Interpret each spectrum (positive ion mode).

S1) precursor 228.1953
81.070 <410> [C6H9+ (loss of C7H17NO2)]
83.086 <387> [C6H11+ (loss of C7H15NO2)]
93.070 <117> [C7H9+ (loss of C6H17NO2)]
95.086 <1000> [C7H11+ (loss of C6H15NO2)]
96.089 <93>
97.101 <283> [C7H13+ (loss of C6H13NO2)]
109.101 <627> [C8H13+ (loss of C5H13NO2)]
111.080 <101> [C7H11O+ (loss of C6H15NO)]
119.085 <190> [C9H11+ (loss of C4H15NO2)]
133.101 <229> [C10H13+ (loss of C3H13NO2)]
137.096 <82>
147.117 <123> [C11H15+ (loss of C2H11NO2)]
151.148 <115> [C11H19+ (loss of C2H7NO2)]
175.148 <691> [C13H19+ (loss of 2 H2O + NH3)]
176.151 <125>
193.159 <288> [C13H21O+ (loss of H2O + NH3)]
211.170 <94> [C13H23O2+ (loss of NH3)]
228.196 <126> [C13H26NO2+ precursor]
Result: The ion is C13H26NO2+. Elutes at 575 s.

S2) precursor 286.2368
81.070 <314> [C6H9+]
83.086 <312> [C6H11+]
95.086 <735> [C7H11+ (loss of C9H21NO3)]
97.101 <241> [C7H13+ (loss of C9H19NO3)]
109.101 <535> [C8H13+ (loss of C8H19NO3)]
111.080 <108> [C7H11O+ (loss of C9H21NO2)]
119.086 <181> [C9H11+ (loss of C7H21NO3)]
133.101 <197> [C10H13+ (loss of C6H19NO3)]
147.117 <114> [C11H15+ (loss of C5H17NO3)]
151.148 <132> [C11H19+ (loss of C5H13NO3)]
175.148 <882> [C13H19+ (loss of C3H13NO3)]
176.152 <178>
193.159 <562> [C13H21O+ (loss of C3H11NO2)]
194.162 <109>
210.185 <263> [C13H24NO+ (loss of C3H8O2)]
211.170 <249> [C13H23O2+ (loss of C3H9NO)]
228.196 <1000> [C13H26NO2+ (loss of C3H6O)]
229.199 <198>
Result: The ion is C16H32NO3+. Elutes at 576 s.

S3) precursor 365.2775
126.053 <558> [C4H9NNaO2+]
127.056 <33>
240.232 <333> [C15H30NO+ (loss of C4H8NNaO2)]
241.236 <78>
262.214 <443> [C15H29NNaO+ (loss of C4H9NO2)]
263.217 <107>
307.271 <601> [C17H36N2NaO+ (loss of C2H2O2)]
308.274 <149>
365.278 <1000> [C19H38N2NaO3+ precursor]
Result: [M+Na]+ of C19H38N2O3: Lauramidopropyl betaine, CCCCCCCCCCCC(=O)NCCC[N+](C)(C)CC(=O)[O-], or an isomer much like it. Likely class: Carboxylic acids and derivatives. Elutes at 513 s.
Chance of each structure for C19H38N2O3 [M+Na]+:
Lauramidopropyl betaine, CCCCCCCCCCCC(=O)NCCC[N+](C)(C)CC(=O)[O-] (0.93)
something else (0.07)

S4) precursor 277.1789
164.083 <92> [C10H12O2+•]
165.091 <157> [C10H13O2+ (loss of C7H12O)]
179.106 <83> [C11H15O2+ (loss of C6H10O)]
189.091 <109> [C12H13O2+ (loss of C5H12O)]
203.106 <57> [C13H15O2+ (loss of C4H10O)]
212.946 <70>
213.923 <205>
215.107 <57> [C14H15O2+ (loss of C3H10O)]
217.123 <57> [C14H17O2+ (loss of C3H8O)]
230.956 <54>
231.138 <258> [C15H19O2+ (loss of C2H6O)]
232.141 <84>
235.169 <843> [C15H23O2+ (loss of C2H2O)]
236.173 <194>
241.122 <100>
259.132 <229>
260.137 <74>
277.179 <1000> [C17H25O3+ precursor]
Result: The ion is C17H25O3+. Elutes at 545 s.

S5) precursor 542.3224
86.097 <196> [C5H12N+]
104.107 <823> [C5H14NO+]
125.000 <73> [C2H6O4P+]
184.073 <1000> [C5H15NO4P+]
524.313 <52> [C28H47NO6P+ (loss of H2O)]
542.325 <133> [C28H49NO7P+ precursor]
Result: LPC 20:5, C28H48NO7P, [M+H]+; lysophosphatidylcholine by its class-specific fragments. Double-bond position and branching are not determined. Elutes at 587 s.

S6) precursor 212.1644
81.070 <581> [C6H9+ (loss of C6H13NO2)]
83.086 <270> [C6H11+ (loss of C6H11NO2)]
88.076 <330> [C4H10NO+ (loss of C8H12O)]
88.953 <448>
93.070 <410> [C7H9+ (loss of C5H13NO2)]
94.065 <1000> [C6H8N+ (loss of C6H14O2)]
95.085 <157> [C7H11+ (loss of C5H11NO2)]
97.065 <243> [C6H9O+ (loss of C6H13NO)]
107.086 <301> [C8H11+ (loss of C4H11NO2)]
121.101 <208> [C9H13+ (loss of C3H9NO2)]
129.048 <210>
145.043 <209>
147.990 <196>
149.133 <720> [C11H17+ (loss of CH5NO2)]
159.117 <200> [C12H15+ (loss of 2 H2O + NH3)]
166.159 <395> [C11H20N+ (loss of CH2O2)]
195.134 <222>
212.164 <611> [C12H22NO2+ precursor]
Result: The ion is C12H22NO2+. Elutes at 500 s.
Chance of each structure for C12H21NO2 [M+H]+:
azacyclotridecane-2,13-dione, O=C1CCCCCCCCCCC(=O)N1 (0.10)
something else (0.90)

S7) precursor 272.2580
100.076 <783> [C5H10NO+ (loss of C11H24O)]
101.079 <49>
254.248 <101> [C16H32NO+ (loss of H2O)]
255.251 <33>
272.258 <1000> [C16H34NO2+ precursor]
Result: Likely formula C16H33NO2 ([M+H]+, ion C16H34NO2+). Elutes at 556 s.
Chance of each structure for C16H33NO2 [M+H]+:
4-dodecyl-4-oxidomorpholin-4-ium, CCCCCCCCCCCC[N+]1([O-])CCOCC1 (0.23)
something else (0.77)

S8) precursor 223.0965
149.023 <1000> [C8H5O3+ (loss of C4H10O)]
150.027 <109>
177.055 <218> [C10H9O3+ (loss of C2H6O)]
Result: Best structure, with high confidence: Diethyl phthalate, CCOC(=O)c1ccccc1C(=O)OCC (C12H14O4, [M+H]+). Elutes at 542 s.
Chance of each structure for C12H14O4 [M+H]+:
Diethyl phthalate, CCOC(=O)c1ccccc1C(=O)OCC (0.92)
something else (0.08)

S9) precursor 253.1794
97.028 <89> [C5H5O2+ (loss of C10H20O)]
123.044 <90> [C7H7O2+ (loss of C8H18O)]
141.055 <484> [C7H9O3+ (loss of C8H16)]
142.058 <55>
179.107 <177> [C11H15O2+ (loss of C4H10O)]
197.117 <1000> [C11H17O3+ (loss of C4H8)]
198.120 <183>
253.180 <159> [C15H25O3+ precursor]
Result: Likely formula C15H24O3 ([M+H]+, ion C15H25O3+). Elutes at 595 s.
Chance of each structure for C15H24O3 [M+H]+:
5,7-ditert-butyl-8-oxabicyclo[3.2.1]octane-3,6-dione, CC(C)(C)C1C(=O)C2(C(C)(C)C)CC(=O)CC1O2 (0.09)
CC(C)(C)CC(=O)C=CC=CC(=O)OC(C)(C)C (in silico) (0.04)
something else (0.87)

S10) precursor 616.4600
115.075 <95> [C6H11O2+]
117.091 <1000> [C6H13O2+]
118.094 <65>
175.133 <416> [C9H19O3+]
176.137 <42>
233.175 <118> [C12H25O4+]
447.347 <83>
Result: [M+NH4]+ of C30H62O11: PPG (10), CC(O)COC(C)COC(C)COC(C)COC(C)COC(C)COC(C)COC(C)COC(C)COC(C)CO, or an isomer much like it. Elutes at 539 s.
Chance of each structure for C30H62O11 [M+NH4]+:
PPG (10), CC(O)COC(C)COC(C)COC(C)COC(C)COC(C)COC(C)COC(C)COC(C)COC(C)CO (0.48)
CC(O)COC(C)COC(C)COC(C)COC(C)COCC(C)OCC(C)OCC(C)OCC(C)OCC(C)O (0.10)
something else (0.42)

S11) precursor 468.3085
86.097 <177> [C5H12N+]
104.107 <807> [C5H14NO+]
105.111 <43>
125.000 <66> [C2H6O4P+]
184.073 <1000> [C5H15NO4P+]
185.077 <66>
450.299 <67> [C22H45NO6P+ (loss of H2O)]
468.308 <157> [C22H47NO7P+ precursor]
Result: lysophosphatidylcholine; LPC 14:0; C22H46NO7P; [M+H]+. Elutes at 581 s.

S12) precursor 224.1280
79.054 <80> [C6H7+ (loss of C6H11NO3)]
90.977 <47>
91.054 <42> [C7H7+ (loss of C5H11NO3)]
93.070 <315> [C7H9+ (loss of C5H9NO3)]
100.112 <124> [C6H14N+ (loss of C6H4O3)]
101.950 <122>
119.049 <75> [C8H7O+ (loss of C4H11NO2)]
121.065 <162> [C8H9O+ (loss of C4H9NO2)]
124.087 <119>
125.071 <226>
137.971 <41>
141.958 <45>
155.974 <151>
160.987 <124>
165.055 <460> [C9H9O3+ (loss of C3H9N)]
177.956 <74>
200.972 <118>
224.128 <1000> [C12H18NO3+ precursor]
Result: The ion is C12H18NO3+. Elutes at 528 s.

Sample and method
Source given for the study: environmental samples
Mass spectrometer: Q Exactive
Preparation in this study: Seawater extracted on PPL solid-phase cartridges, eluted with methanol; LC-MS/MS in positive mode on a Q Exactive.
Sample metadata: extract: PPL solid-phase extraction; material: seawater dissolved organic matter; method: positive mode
Dataset: Marine DOM Hawaii K-Bay Survey
Repository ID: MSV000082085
